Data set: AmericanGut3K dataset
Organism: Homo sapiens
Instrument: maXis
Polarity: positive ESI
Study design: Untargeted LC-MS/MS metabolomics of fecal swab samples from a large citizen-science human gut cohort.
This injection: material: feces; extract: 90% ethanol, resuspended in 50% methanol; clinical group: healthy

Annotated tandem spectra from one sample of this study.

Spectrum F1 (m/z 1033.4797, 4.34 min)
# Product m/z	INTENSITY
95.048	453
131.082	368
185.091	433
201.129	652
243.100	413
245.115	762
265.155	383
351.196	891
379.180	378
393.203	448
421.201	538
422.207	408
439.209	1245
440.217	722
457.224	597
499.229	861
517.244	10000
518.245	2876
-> Ion formula C56H73O18+; adduct and structure open.
Annotated peaks: 95.048 = C6H7O+; 351.196 = C23H27O3+; 421.201 = C26H29O5+; 517.244 = C28H37O9+

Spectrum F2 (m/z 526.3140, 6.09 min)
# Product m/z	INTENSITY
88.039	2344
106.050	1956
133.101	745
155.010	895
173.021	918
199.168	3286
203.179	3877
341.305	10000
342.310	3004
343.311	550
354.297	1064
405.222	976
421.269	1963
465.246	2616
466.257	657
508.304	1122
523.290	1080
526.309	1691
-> Lipid LPS 18:0 (C24H48NO9P, [M+H]+); chains and positions are not fixed.
Annotated peaks: 88.039 = C3H6NO2+; 106.050 = C3H8NO3+; 155.010 = C3H8O5P+; 173.021 = C3H10O6P+; 199.168 = C12H23O2+; 203.179 = C15H23+; 341.305 = C21H41O3+; 421.269 = C21H42O6P+; 466.257 = C21H41NO8P+ loss of C3H8O; 508.304 = C24H47NO8P+ loss of H2O

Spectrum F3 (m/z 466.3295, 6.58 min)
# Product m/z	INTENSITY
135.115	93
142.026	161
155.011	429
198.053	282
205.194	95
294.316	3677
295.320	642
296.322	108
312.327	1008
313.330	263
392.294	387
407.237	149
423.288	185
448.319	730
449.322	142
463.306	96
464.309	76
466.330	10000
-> Ion formula C23H49NO6P+; adduct and structure open.
Annotated peaks: 142.026 = C2H9NO4P+; 155.011 = C3H8O5P+; 198.053 = C5H13NO5P+; 294.316 = C20H40N+; 423.288 = C21H44O6P+ loss of C2H5N; 448.319 = C23H47NO5P+ loss of H2O; 466.330 = C23H49NO6P+ (precursor)

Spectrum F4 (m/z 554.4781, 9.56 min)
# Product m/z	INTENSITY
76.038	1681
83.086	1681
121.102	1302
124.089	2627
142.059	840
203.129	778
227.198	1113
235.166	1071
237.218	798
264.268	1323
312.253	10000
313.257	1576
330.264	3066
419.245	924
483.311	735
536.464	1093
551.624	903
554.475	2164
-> Ion formula C33H64NO5+; adduct and structure open.
Annotated peaks: 76.038 = C2H6NO2+; 83.086 = C6H11+; 121.102 = C9H13+; 264.268 = C18H34N+; 312.253 = C18H34NO3+; 330.264 = C18H36NO4+; 554.475 = C33H64NO5+ (precursor)
Ranked candidates for C33H63NO5 [M+H]+: Topostin B-553, CCCCCCCCCCCCCC(CC(=O)NCC(=O)O)OC(=O)CCCCCCCCCCCC(C)C 0.25; other 0.75
